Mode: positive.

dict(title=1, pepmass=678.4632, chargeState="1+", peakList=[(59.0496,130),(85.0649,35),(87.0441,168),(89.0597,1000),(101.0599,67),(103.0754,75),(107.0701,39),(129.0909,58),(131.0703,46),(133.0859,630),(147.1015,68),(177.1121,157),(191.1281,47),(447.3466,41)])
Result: Likely formula C31H64O14 ([M+NH4]+, ion C31H68NO14+). Confidence 0.95. RT 237 s.
Annotated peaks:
- 59.0496 C3H7O+
- 87.0441 C4H7O2+
- 89.0597 C4H9O2+
- 101.0599 C5H9O2+
- 103.0754 C5H11O2+
- 129.0909 C7H13O2+
- 131.0703 C6H11O3+
- 133.0859 C6H13O3+
- 147.1015 C7H15O3+
- 177.1121 C8H17O4+
- 191.1281 C9H19O4+

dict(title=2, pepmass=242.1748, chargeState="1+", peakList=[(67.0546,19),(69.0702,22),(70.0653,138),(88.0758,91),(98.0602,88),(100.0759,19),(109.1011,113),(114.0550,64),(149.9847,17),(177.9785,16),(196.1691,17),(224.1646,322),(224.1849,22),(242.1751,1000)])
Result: Composition C13H24NO3+; not identified further. Confidence 1.00. RT 237 s.
Annotated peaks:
- 67.0546 C5H7+
- 69.0702 C5H9+
- 70.0653 C4H8N+
- 88.0758 C4H10NO+
- 98.0602 C5H8NO+
- 100.0759 C5H10NO+
- 109.1011 C8H13+
- 114.0550 C5H8NO2+
- 196.1691 C12H22NO+ (CH2O2 lost)
- 224.1646 C13H22NO2+ (H2O lost)
- 242.1751 C13H24NO3+ precursor

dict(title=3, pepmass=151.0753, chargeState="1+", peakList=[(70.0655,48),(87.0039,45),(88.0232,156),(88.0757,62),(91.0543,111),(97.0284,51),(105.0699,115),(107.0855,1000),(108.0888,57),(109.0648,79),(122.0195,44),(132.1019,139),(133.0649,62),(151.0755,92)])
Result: Likely formula C9H10O2 ([M+H]+, ion C9H11O2+). Likely class: Benzene and substituted derivatives. Confidence 0.98. RT 249 s.
Chance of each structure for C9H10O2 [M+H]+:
- 3,4-Dimethylbenzoic acid, Cc1ccc(C(=O)O)cc1C 21%
- 2,3-dimethylbenzoic acid, Cc1cccc(C(=O)O)c1C 8%
- 3,5-dimethylbenzoic acid, Cc1cc(C)cc(C(=O)O)c1 8%
- 2,4-dimethylbenzoic acid, Cc1ccc(C(=O)O)c(C)c1 5%
- none of these 58%
Annotated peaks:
- 91.0543 C7H7+ (C2H4O2 lost)
- 97.0284 C5H5O2+ (C4H6 lost)
- 105.0699 C8H9+ (CH2O2 lost)
- 107.0855 C8H11+ (CO2 lost)
- 109.0648 C7H9O+ (C2H2O lost)
- 133.0649 C9H9O+ (H2O lost)
- 151.0755 C9H11O2+ precursor

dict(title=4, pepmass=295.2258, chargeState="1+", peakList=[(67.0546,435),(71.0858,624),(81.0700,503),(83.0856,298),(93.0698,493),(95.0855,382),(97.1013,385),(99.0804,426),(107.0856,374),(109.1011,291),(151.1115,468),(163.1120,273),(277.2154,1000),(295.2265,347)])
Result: Composition C18H31O3+; not identified further. Likely class: Fatty Acyls. Confidence 1.00. RT 265 s.
Annotated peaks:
- 67.0546 C5H7+
- 71.0858 C5H11+
- 81.0700 C6H9+
- 83.0856 C6H11+
- 93.0698 C7H9+
- 95.0855 C7H11+
- 97.1013 C7H13+
- 99.0804 C6H11O+
- 107.0856 C8H11+
- 109.1011 C8H13+
- 151.1115 C10H15O+
- 163.1120 C11H15O+
- 277.2154 C18H29O2+ (H2O lost)
- 295.2265 C18H31O3+ precursor

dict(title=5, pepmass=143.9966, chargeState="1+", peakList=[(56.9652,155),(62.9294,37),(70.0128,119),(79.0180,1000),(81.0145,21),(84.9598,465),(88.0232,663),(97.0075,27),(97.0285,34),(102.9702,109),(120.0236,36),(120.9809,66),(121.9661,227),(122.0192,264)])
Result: No confident match or formula. RT 272 s.

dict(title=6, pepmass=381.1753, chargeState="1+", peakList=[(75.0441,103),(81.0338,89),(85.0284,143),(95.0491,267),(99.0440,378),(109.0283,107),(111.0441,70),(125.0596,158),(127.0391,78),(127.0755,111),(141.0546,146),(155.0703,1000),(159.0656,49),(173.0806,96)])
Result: Composition C16H29O10+; not identified further. Confidence 0.98. RT 275 s.
Chance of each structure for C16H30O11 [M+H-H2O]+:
- COCC1OC(OC2C(COC)OC(O)C(OC)C2O)C(OC)C(O)C1O 30%
- COCC1OC(OC2C(COC)OC(O)C(O)C2OC)C(O)C(OC)C1O 12%
- none of these 58%
Annotated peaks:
- 75.0441 C3H7O2+
- 81.0338 C5H5O+
- 85.0284 C4H5O2+
- 95.0491 C6H7O+
- 99.0440 C5H7O2+
- 109.0283 C6H5O2+
- 111.0441 C6H7O2+
- 125.0596 C7H9O2+
- 127.0391 C6H7O3+
- 127.0755 C7H11O2+
- 141.0546 C7H9O3+
- 155.0703 C8H11O3+
- 159.0656 C7H11O4+
- 173.0806 C8H13O4+

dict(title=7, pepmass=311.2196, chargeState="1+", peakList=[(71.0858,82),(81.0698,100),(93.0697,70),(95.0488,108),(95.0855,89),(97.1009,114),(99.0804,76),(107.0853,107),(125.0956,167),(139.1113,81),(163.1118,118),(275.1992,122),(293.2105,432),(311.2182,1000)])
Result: Unknown. RT 279 s.

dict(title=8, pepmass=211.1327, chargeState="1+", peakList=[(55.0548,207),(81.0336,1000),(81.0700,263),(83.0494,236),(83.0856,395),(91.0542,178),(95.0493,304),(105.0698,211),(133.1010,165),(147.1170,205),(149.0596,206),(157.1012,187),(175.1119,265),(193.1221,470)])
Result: Composition C12H19O3+; not identified further. Confidence 1.00. RT 279 s.
Annotated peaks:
- 55.0548 C4H7+
- 81.0336 C5H5O+
- 81.0700 C6H9+
- 83.0494 C5H7O+
- 83.0856 C6H11+
- 91.0542 C7H7+
- 95.0493 C6H7O+
- 105.0698 C8H9+
- 133.1010 C10H13+ (C2H6O3 lost)
- 147.1170 C11H15+ (CH2O2 + H2O lost)
- 149.0596 C9H9O2+ (C3H10O lost)
- 157.1012 C12H13+ (3 H2O lost)
- 175.1119 C12H15O+ (2 H2O lost)
- 193.1221 C12H17O2+ (H2O lost)

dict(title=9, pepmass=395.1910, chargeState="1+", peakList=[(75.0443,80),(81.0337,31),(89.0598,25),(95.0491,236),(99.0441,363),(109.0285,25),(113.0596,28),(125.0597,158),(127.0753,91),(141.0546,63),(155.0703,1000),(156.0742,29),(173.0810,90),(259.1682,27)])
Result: Likely formula C17H30O10 ([M+H]+, ion C17H31O10+). Confidence 0.80. RT 279 s.
Chance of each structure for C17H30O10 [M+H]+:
- COCC1OC(OC2C3COC(O3)C(OC)C2OC)C(OC)C(OC)C1O (in silico) 10%
- COCC1OC(OC2C3COC(O3)C(O)C2OC)C(OC)C(OC)C1OC (in silico) 3%
- COCC1OC(OC2C=C(OC)C(O)OC2CO)C(OC)C(OC)C1OC 3%
- COCC1OC(OC2C3COC(O3)C(OC)C2OC)C(O)C(OC)C1OC (in silico) 3%
- none of these 81%
Annotated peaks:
- 75.0443 C3H7O2+
- 95.0491 C6H7O+
- 99.0441 C5H7O2+
- 125.0597 C7H9O2+
- 127.0753 C7H11O2+
- 141.0546 C7H9O3+
- 155.0703 C8H11O3+
- 173.0810 C8H13O4+

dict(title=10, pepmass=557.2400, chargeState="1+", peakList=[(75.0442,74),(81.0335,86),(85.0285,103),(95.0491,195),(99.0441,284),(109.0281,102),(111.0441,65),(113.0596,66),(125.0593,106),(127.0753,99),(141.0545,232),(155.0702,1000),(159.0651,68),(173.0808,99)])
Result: Composition C23H41O15+; not identified further. Confidence 0.97. RT 280 s.
Annotated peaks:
- 75.0442 C3H7O2+
- 81.0335 C5H5O+
- 85.0285 C4H5O2+
- 95.0491 C6H7O+
- 99.0441 C5H7O2+
- 109.0281 C6H5O2+
- 111.0441 C6H7O2+
- 113.0596 C6H9O2+
- 125.0593 C7H9O2+
- 127.0753 C7H11O2+
- 141.0545 C7H9O3+
- 155.0702 C8H11O3+
- 159.0651 C7H11O4+
- 173.0808 C8H13O4+

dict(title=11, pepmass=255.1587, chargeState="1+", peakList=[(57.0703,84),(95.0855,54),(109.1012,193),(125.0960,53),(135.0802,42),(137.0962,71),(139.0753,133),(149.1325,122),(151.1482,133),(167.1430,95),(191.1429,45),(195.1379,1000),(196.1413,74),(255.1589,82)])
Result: Composition C14H23O4+; not identified further. Confidence 0.99. RT 281 s.
Annotated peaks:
- 57.0703 C4H9+
- 95.0855 C7H11+
- 109.1012 C8H13+
- 125.0960 C8H13O+
- 135.0802 C9H11O+
- 137.0962 C9H13O+
- 139.0753 C8H11O2+
- 149.1325 C11H17+
- 151.1482 C11H19+
- 167.1430 C11H19O+ (C3H4O3 lost)
- 191.1429 C13H19O+ (CH2O2 + H2O lost)
- 195.1379 C12H19O2+ (C2H4O2 lost)
- 255.1589 C14H23O4+ precursor

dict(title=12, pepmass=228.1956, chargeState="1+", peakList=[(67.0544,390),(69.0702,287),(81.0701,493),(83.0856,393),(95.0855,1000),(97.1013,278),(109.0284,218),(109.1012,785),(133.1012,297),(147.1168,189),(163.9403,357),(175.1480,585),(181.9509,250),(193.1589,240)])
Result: Composition C13H26NO2+; not identified further. Confidence 1.00. RT 284 s.
Annotated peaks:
- 67.0544 C5H7+
- 69.0702 C5H9+
- 81.0701 C6H9+
- 83.0856 C6H11+
- 95.0855 C7H11+
- 97.1013 C7H13+
- 109.1012 C8H13+
- 133.1012 C10H13+ (C3H13NO2 lost)
- 147.1168 C11H15+ (C2H11NO2 lost)
- 175.1480 C13H19+ (2 H2O + NH3 lost)
- 193.1589 C13H21O+ (H2O + NH3 lost)

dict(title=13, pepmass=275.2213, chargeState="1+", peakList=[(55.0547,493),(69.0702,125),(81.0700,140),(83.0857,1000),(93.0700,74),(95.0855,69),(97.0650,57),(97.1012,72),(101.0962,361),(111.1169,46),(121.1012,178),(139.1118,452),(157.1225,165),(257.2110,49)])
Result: Likely formula C15H30O4 ([M+H]+, ion C15H31O4+). Confidence 0.98. RT 285 s.
Chance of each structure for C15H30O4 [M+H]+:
- 9-(6-hydroxyhexoxy)nonanoic acid, O=C(O)CCCCCCCCOCCCCCCO 29%
- 6-hydroxyhexyl 9-hydroxynonanoate, O=C(CCCCCCCCO)OCCCCCCO 13%
- none of these 58%
Annotated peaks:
- 55.0547 C4H7+
- 69.0702 C5H9+
- 81.0700 C6H9+
- 83.0857 C6H11+
- 93.0700 C7H9+
- 95.0855 C7H11+
- 97.0650 C6H9O+
- 97.1012 C7H13+
- 101.0962 C6H13O+
- 111.1169 C8H15+
- 121.1012 C9H13+
- 139.1118 C9H15O+
- 157.1225 C9H17O2+
- 257.2110 C15H29O3+ (H2O lost)

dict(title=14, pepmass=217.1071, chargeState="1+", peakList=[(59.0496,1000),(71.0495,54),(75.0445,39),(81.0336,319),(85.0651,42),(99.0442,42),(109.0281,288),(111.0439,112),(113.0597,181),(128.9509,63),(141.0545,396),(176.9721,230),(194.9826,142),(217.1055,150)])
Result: Composition C10H17O5+; not identified further. Confidence 0.93. RT 287 s.
Annotated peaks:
- 59.0496 C3H7O+
- 71.0495 C4H7O+
- 81.0336 C5H5O+
- 85.0651 C5H9O+
- 99.0442 C5H7O2+
- 109.0281 C6H5O2+
- 111.0439 C6H7O2+
- 113.0597 C6H9O2+
- 141.0545 C7H9O3+ (C3H8O2 lost)
- 217.1055 C10H17O5+ precursor

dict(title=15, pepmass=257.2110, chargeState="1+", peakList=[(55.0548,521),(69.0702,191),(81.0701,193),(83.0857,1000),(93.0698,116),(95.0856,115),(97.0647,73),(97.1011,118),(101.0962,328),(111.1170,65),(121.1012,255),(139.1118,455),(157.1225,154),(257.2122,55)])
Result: Likely formula C15H28O3 ([M+H]+, ion C15H29O3+). Confidence 0.78. RT 287 s.
Chance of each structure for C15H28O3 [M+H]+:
- 1,8-dioxacycloheptadecan-9-one, O=C1CCCCCCCCOCCCCCCO1 47%
- C=CCCCCCCC(=O)OCCCCCCO (in silico) 3%
- none of these 50%
Annotated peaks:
- 55.0548 C4H7+
- 69.0702 C5H9+
- 81.0701 C6H9+
- 83.0857 C6H11+
- 93.0698 C7H9+
- 95.0856 C7H11+
- 97.0647 C6H9O+
- 97.1011 C7H13+
- 101.0962 C6H13O+
- 111.1170 C8H15+
- 121.1012 C9H13+
- 139.1118 C9H15O+
- 157.1225 C9H17O2+
- 257.2122 C15H29O3+ precursor

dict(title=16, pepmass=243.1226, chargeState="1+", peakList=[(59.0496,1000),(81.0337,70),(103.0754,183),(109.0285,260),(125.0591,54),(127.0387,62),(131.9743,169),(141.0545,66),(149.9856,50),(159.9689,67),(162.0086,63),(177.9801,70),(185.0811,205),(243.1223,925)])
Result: Composition C12H19O5+; not identified further. Confidence 0.99. RT 288 s.
Annotated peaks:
- 59.0496 C3H7O+
- 81.0337 C5H5O+
- 103.0754 C5H11O2+
- 109.0285 C6H5O2+
- 125.0591 C7H9O2+
- 127.0387 C6H7O3+
- 141.0545 C7H9O3+
- 185.0811 C9H13O4+ (C3H6O lost)
- 243.1223 C12H19O5+ precursor

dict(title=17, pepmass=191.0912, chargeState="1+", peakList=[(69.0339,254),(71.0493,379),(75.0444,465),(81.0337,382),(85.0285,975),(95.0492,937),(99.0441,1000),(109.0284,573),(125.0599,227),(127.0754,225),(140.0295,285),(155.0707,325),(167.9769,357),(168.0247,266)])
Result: Composition C8H15O5+; not identified further. Confidence 0.93. RT 289 s.
Chance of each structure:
- COCC1OC(O)C(OC)C(O)C1O as [M+H-H2O]+ 6%
- 2,4-dimethoxy-6,8-dioxabicyclo[3.2.1]octan-3-ol, COC1C2COC(O2)C(OC)C1O as [M+H]+ 3%
- 3,6-di-O-methyl-glucose, COCC1OC(O)C(O)C(OC)C1O as [M+H-H2O]+ 3%
- none of these 88%
Annotated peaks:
- 69.0339 C4H5O+
- 71.0493 C4H7O+
- 75.0444 C3H7O2+
- 81.0337 C5H5O+
- 85.0285 C4H5O2+
- 95.0492 C6H7O+ (C2H8O4 lost)
- 99.0441 C5H7O2+ (C3H8O3 lost)
- 109.0284 C6H5O2+ (C2H10O3 lost)
- 125.0599 C7H9O2+ (CH6O3 lost)
- 127.0754 C7H11O2+ (CH2O2 + H2O lost)
- 155.0707 C8H11O3+ (2 H2O lost)

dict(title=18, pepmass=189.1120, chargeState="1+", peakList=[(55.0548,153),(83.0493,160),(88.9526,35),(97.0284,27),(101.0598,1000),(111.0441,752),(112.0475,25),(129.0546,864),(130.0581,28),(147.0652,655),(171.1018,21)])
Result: Composition C9H17O4+; not identified further. Confidence 1.00. RT 295 s.
Annotated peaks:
- 55.0548 C4H7+
- 83.0493 C5H7O+
- 101.0598 C5H9O2+ (C4H8O2 lost)
- 111.0441 C6H7O2+ (C3H10O2 lost)
- 129.0546 C6H9O3+ (C3H8O lost)
- 147.0652 C6H11O4+ (C3H6 lost)

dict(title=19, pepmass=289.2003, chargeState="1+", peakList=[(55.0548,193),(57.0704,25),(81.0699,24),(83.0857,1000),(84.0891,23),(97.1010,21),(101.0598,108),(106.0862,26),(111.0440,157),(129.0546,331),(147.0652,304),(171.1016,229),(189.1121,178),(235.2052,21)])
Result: Tentative composition C15H29O5+. Confidence 0.77. RT 297 s.
Annotated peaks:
- 55.0548 C4H7+
- 83.0857 C6H11+
- 101.0598 C5H9O2+
- 111.0440 C6H7O2+
- 129.0546 C6H9O3+
- 147.0652 C6H11O4+
- 171.1016 C9H15O3+
- 189.1121 C9H17O4+

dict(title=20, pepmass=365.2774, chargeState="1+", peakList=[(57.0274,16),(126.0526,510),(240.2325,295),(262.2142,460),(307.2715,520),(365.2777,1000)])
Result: Lauramidopropyl betaine, CCCCCCCCCCCC(=O)NCCC[N+](C)(C)CC(=O)[O-] or a close isomer (C19H38N2O3, [M+Na]+). Confidence 0.94. RT 297 s.
Chance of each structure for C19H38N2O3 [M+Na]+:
- Lauramidopropyl betaine, CCCCCCCCCCCC(=O)NCCC[N+](C)(C)CC(=O)[O-] 94%
- none of these 6%
Annotated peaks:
- 126.0526 C4H9NNaO2+
- 240.2325 C15H30NO+
- 262.2142 C15H29NNaO+
- 307.2715 C17H36N2NaO+ (C2H2O2 lost)
- 365.2777 C19H38N2NaO3+ precursor

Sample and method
Organism or sample type: Homo sapiens
Instrument: Q Exactive
Preparation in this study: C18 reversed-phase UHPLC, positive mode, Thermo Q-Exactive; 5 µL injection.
This injection: method: C18 reversed-phase, positive mode, Q Exactive; time: 10:00
Title: SEED - - part 1 Jan 2018
